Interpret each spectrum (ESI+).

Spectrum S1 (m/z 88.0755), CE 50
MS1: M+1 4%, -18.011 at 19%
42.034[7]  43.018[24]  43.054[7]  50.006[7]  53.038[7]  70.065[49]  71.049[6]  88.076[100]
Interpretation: The ion is C4H10NO+. Estimated probability 1.00. tR 1068 s.
Annotated peaks: 42.034 = C2H4N+; 43.018 = C2H3O+; 43.054 = C3H7+; 53.038 = C4H5+; 70.065 = C4H8N+; 71.049 = C4H7O+; 88.076 = C4H10NO+ precursor

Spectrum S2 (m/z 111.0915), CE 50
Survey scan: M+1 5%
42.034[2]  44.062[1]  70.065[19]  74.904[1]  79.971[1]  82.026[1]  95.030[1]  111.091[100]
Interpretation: The ion is C6H11N2+. Estimated probability 0.96. tR 1068 s.
Annotated peaks: 42.034 = C2H4N+; 70.065 = C4H8N+; 111.091 = C6H11N2+ precursor

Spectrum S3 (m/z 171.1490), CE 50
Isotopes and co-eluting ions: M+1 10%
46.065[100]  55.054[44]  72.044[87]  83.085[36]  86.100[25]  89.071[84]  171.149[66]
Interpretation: C9H18N2O, seen as [M+H]+; assigned to 3-Cyclohexyl-1,1-dimethylurea, CN(C)C(=O)NC1CCCCC1. Estimated probability 0.92. tR 1068 s.
Annotated peaks: 46.065 = C2H8N+; 55.054 = C4H7+; 72.044 = C3H6NO+; 83.085 = C6H11+ (piece *C1CCCCC1); 89.071 = C3H9N2O+; 171.149 = C9H19N2O+ precursor
Candidates for C9H18N2O [M+H]+, with the chance of each: 3-Cyclohexyl-1,1-dimethylurea, CN(C)C(=O)NC1CCCCC1 0.92; other 0.08

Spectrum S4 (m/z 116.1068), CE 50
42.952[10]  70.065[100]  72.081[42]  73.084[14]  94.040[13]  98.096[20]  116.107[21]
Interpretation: The ion is C6H14NO+. Estimated probability 1.00. tR 1069 s.
Annotated peaks: 70.065 = C4H8N+; 72.081 = C4H10N+; 98.096 = C6H12N+; 116.107 = C6H14NO+ precursor

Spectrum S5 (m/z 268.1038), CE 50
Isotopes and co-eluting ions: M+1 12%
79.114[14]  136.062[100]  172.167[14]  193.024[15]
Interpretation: The ion is C10H14N5O4+. Estimated probability 0.94. tR 1069 s.
Annotated peaks: 136.062 = C5H6N5+; 193.024 = C8H5N2O4+
Candidates for C10H13N5O4 [M+H]+, with the chance of each: 2-(hydroxymethyl)-5-(2-imino-1H-purin-9-yl)oxolane-3,4-diol, N=c1nc2c(c[nH]1)ncn2C1OC(CO)C(O)C1O 0.15; Adenosine, Nc1ncnc2c1ncn2C1OC(CO)C(O)C1O 0.05; 2-(6-aminopurin-9-yl)oxane-3,4,5-triol, Nc1ncnc2c1ncn2C1OCC(O)C(O)C1O 0.05; other 0.75

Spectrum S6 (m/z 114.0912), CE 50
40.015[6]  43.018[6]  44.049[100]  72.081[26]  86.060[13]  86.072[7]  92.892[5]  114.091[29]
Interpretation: The ion is C6H12NO+. Estimated probability 0.97. tR 1069 s.
Annotated peaks: 43.018 = C2H3O+; 44.049 = C2H6N+; 72.081 = C4H10N+; 86.060 = C4H8NO+; 114.091 = C6H12NO+ precursor

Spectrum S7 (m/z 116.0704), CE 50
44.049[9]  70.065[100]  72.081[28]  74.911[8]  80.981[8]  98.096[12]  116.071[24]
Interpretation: C5H9NO2, seen as [M+H]+; assigned to Proline, O=C(O)C1CCCN1. Class: Carboxylic acids and derivatives. Estimated probability 0.94. tR 1069 s.
Annotated peaks: 44.049 = C2H6N+; 70.065 = C4H8N+ pyrrolinium (proline/pyrrolidine immonium); 72.081 = C4H10N+; 116.071 = C5H10NO2+ precursor
Candidates for C5H9NO2 [M+H]+, with the chance of each: Proline, O=C(O)C1CCCN1 0.94; other 0.06

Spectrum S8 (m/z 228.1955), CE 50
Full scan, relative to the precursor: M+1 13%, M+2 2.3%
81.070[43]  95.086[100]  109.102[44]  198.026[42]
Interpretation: The ion is C13H26NO2+. Estimated probability 1.00. tR 1070 s.
Annotated peaks: 81.070 = C6H9+; 95.086 = C7H11+; 109.102 = C8H13+

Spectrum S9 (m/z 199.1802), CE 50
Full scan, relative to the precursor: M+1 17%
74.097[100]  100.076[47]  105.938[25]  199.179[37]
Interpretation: C11H23N2O+; most likely C11H22N2O as [M+H]+. No structure assigned. Class: Organic carbonic acids and derivatives. Estimated probability 0.91. tR 1070 s.
Annotated peaks: 74.097 = C4H12N+; 100.076 = C5H10NO+; 199.179 = C11H23N2O+ precursor
Candidates for C11H22N2O [M+H]+, with the chance of each: 3-cyclohexyl-1,1-diethylurea, CCN(CC)C(=O)NC1CCCCC1 0.41; other 0.59

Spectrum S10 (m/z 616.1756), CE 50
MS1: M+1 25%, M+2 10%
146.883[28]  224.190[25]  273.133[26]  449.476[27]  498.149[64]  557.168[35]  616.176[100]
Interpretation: Not annotated. tR 1071 s.

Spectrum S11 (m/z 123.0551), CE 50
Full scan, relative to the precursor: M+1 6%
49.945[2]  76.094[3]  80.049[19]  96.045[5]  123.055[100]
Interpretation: C6H7N2O+; most likely C6H6N2O as [M+H]+. No structure assigned. Estimated probability 0.95. tR 1071 s.
Annotated peaks: 80.049 = C5H6N+; 96.045 = C5H6NO+; 123.055 = C6H7N2O+ precursor
Candidates for C6H6N2O [M+H]+, with the chance of each: Nicotinamide, NC(=O)c1cccnc1 0.30; Isonicotinamide, NC(=O)c1ccncc1 0.30; other 0.40

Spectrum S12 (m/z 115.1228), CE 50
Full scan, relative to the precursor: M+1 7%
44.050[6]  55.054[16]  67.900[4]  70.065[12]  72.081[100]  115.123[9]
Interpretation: C6H15N2+; most likely C6H14N2 as [M+H]+. No structure assigned. Estimated probability 0.74. tR 1071 s.
Annotated peaks: 44.050 = C2H6N+; 55.054 = C4H7+; 70.065 = C4H8N+; 72.081 = C4H10N+; 115.123 = C6H15N2+ precursor
Candidates for C6H14N2 [M+H]+, with the chance of each: 2,4,5-trimethylimidazolidine, CC1NC(C)C(C)N1 0.05; 2-methyl-1,3-diazepane, CC1NCCCCN1 0.04; N'-ethenylbutane-1,4-diamine, C=CNCCCCN 0.04; 2-(aziridin-1-yl)-2-methylpropan-1-amine, CC(C)(CN)N1CC1 0.03; other 0.84

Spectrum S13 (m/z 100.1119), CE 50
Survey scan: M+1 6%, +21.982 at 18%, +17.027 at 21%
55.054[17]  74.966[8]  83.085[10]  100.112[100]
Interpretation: The ion is C6H14N+. Possibly formed in the source. Estimated probability 1.00. tR 1071 s.
Annotated peaks: 55.054 = C4H7+; 83.085 = C6H11+; 100.112 = C6H14N+ precursor

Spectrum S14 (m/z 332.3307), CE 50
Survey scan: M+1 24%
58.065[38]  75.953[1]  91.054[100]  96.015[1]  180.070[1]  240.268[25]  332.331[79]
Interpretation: The ion is C23H42N+. Estimated probability 1.00. tR 1072 s.
Annotated peaks: 58.065 = C3H8N+; 91.054 = C7H7+; 240.268 = C16H34N+; 332.331 = C23H42N+ precursor

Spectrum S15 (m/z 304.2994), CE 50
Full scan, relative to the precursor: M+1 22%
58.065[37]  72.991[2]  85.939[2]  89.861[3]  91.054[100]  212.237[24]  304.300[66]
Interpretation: The ion is C21H38N+. Class: Benzene and substituted derivatives. Estimated probability 1.00. tR 1072 s.
Annotated peaks: 58.065 = C3H8N+; 91.054 = C7H7+; 212.237 = C14H30N+; 304.300 = C21H38N+ precursor

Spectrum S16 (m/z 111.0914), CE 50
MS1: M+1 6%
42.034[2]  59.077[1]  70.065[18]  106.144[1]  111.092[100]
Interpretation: The ion is C6H11N2+. Estimated probability 0.99. tR 1073 s.
Annotated peaks: 42.034 = C2H4N+; 70.065 = C4H8N+; 111.092 = C6H11N2+ precursor

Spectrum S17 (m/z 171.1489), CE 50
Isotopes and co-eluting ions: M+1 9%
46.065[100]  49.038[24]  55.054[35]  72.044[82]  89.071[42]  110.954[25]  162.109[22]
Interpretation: C9H19N2O+; most likely C9H18N2O as [M+H]+. No structure assigned. Class: Organic carbonic acids and derivatives. Estimated probability 0.97. tR 1073 s.
Annotated peaks: 46.065 = C2H8N+; 55.054 = C4H7+; 72.044 = C3H6NO+; 89.071 = C3H9N2O+
Candidates for C9H18N2O [M+H]+, with the chance of each: 3-Cyclohexyl-1,1-dimethylurea, CN(C)C(=O)NC1CCCCC1 0.30; other 0.70

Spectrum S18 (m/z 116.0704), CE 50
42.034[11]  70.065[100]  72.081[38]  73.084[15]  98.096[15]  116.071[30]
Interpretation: C5H9NO2, seen as [M+H]+; assigned to Proline, O=C(O)C1CCCN1. Class: Carboxylic acids and derivatives. Estimated probability 0.93. tR 1074 s.
Annotated peaks: 42.034 = C2H4N+; 70.065 = C4H8N+ pyrrolinium (proline/pyrrolidine immonium); 72.081 = C4H10N+; 116.071 = C5H10NO2+ precursor
Candidates for C5H9NO2 [M+H]+, with the chance of each: Proline, O=C(O)C1CCCN1 0.93; other 0.07

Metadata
Instrument: Thermo Orbitrap Exploris 240
Run type: pooled QC
Sample: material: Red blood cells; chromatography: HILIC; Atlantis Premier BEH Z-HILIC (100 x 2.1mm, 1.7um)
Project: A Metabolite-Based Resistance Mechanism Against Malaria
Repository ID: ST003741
